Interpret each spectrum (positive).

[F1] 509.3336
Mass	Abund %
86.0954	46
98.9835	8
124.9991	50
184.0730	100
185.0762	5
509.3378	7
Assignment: Ion formula C24H50N2O7P+; adduct and structure open. Estimated probability 0.96. It comes off at 2.8 min.

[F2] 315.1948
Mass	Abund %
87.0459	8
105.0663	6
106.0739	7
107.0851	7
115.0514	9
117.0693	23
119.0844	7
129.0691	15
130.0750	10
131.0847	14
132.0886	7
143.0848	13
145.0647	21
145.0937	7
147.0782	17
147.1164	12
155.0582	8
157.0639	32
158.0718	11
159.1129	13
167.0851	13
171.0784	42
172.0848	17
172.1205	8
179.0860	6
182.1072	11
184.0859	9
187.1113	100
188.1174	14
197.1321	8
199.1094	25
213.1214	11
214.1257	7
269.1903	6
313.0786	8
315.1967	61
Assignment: Likely formula C20H26O3 ([M+H]+, ion C20H27O3+). Likely class: Prenol lipids. Estimated probability 0.87. It comes off at 3.0 min.
Possible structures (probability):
  CC(C)c1ccc2c(c1)C(=O)CC1C(C)(C(=O)O)CCCC21C as [M+H]+: 0.31
  CC(C)c1ccc2c(c1)C(=O)CC1C(C)(OC=O)CCCC21C as [M+H]+: 0.12
  CC(C)c1ccc2c(c1)C(OO)CC1C(C)(C(=O)O)CCCC21C as [M+H-H2O]+: 0.05
  CC(C)(O)c1ccc2c(c1)C(O)CC1C(C)(C(=O)O)CCCC21C as [M+H-H2O]+: 0.03
  other: 0.49

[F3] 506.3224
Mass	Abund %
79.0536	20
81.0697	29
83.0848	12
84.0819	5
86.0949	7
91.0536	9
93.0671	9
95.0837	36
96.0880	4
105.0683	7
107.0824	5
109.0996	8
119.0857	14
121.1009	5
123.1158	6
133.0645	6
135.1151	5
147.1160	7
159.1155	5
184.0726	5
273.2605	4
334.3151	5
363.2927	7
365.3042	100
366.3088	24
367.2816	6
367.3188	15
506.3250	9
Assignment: Ion formula C25H49NO7P+; adduct and structure open. Estimated probability 1.00. It comes off at 3.1 min.

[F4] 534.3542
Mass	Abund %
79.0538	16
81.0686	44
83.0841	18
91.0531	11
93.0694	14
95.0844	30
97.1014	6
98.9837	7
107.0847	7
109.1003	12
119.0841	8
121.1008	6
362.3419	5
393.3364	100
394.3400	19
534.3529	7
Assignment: LPE 22:2, C27H52NO7P, [M+H]+; lysophosphatidylethanolamine by its class-specific fragments. Double-bond position and branching are not determined. It comes off at 3.3 min.

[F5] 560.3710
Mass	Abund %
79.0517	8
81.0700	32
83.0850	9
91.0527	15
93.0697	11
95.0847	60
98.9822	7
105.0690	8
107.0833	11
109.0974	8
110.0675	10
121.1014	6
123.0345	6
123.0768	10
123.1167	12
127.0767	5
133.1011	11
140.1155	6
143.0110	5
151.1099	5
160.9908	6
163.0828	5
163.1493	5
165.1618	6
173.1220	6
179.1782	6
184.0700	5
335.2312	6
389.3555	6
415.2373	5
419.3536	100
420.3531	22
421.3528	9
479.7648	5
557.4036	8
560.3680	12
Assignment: Ion formula C29H55NO7P+; adduct and structure open. Likely class: Glycerophospholipids. Estimated probability 0.99. It comes off at 3.4 min.

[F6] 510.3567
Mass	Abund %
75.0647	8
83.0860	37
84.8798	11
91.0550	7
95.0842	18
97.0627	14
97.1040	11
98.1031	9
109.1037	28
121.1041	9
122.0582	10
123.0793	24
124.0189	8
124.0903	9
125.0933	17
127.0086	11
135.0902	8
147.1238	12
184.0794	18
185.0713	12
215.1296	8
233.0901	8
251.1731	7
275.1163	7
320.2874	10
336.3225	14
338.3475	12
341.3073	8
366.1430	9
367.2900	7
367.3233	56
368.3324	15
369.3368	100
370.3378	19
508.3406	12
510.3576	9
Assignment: lysophosphatidylethanolamine; LPE 20:0; C25H52NO7P; [M+H]+. The spectrum gives chain length, not branching or attachment site. It comes off at 3.4 min.

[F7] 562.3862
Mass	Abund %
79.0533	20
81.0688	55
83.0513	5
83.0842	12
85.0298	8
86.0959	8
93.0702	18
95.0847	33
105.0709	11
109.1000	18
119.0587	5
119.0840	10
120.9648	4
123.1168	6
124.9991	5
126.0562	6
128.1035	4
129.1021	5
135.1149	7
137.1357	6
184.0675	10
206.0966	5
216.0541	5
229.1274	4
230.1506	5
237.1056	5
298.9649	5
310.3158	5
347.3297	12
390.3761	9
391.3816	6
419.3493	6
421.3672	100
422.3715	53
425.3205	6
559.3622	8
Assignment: Ion formula C29H57NO7P+; adduct and structure open. Likely class: Glycerophospholipids. Estimated probability 1.00. It comes off at 3.6 min.

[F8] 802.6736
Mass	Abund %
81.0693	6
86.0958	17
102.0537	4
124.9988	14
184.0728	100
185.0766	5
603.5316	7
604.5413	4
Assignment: [M+H]+ of PC O-38:1, C46H92NO7P (rule-based lipid annotation). It comes off at 3.7 min.

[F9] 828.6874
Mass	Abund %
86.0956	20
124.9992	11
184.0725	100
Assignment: [M+H]+ of PC O-40:2, C48H94NO7P (rule-based lipid annotation). Only the total of carbons and double bonds is known. It comes off at 3.8 min.

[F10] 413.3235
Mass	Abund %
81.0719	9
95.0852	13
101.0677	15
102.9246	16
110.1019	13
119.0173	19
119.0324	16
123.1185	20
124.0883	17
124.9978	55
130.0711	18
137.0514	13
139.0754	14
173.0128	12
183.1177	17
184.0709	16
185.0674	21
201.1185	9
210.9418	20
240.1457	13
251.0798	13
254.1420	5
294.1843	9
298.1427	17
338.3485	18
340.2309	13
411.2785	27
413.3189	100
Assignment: Not annotated. It comes off at 3.9 min.

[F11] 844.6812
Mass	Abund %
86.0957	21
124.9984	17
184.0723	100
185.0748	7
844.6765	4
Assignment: phosphatidylcholine; PC 40:1; C48H94NO8P; [M+H]+. It comes off at 4.1 min.

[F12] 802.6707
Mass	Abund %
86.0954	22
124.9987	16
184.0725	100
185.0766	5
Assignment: Level 3: PC O-38:1 | C46H92NO7P | [M+H]+. Sum composition; the individual chains are not resolved. It comes off at 4.3 min.

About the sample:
Organisms in the study include: Mus musculus, Trypanosoma cruzi
Acquired on: maXis
Study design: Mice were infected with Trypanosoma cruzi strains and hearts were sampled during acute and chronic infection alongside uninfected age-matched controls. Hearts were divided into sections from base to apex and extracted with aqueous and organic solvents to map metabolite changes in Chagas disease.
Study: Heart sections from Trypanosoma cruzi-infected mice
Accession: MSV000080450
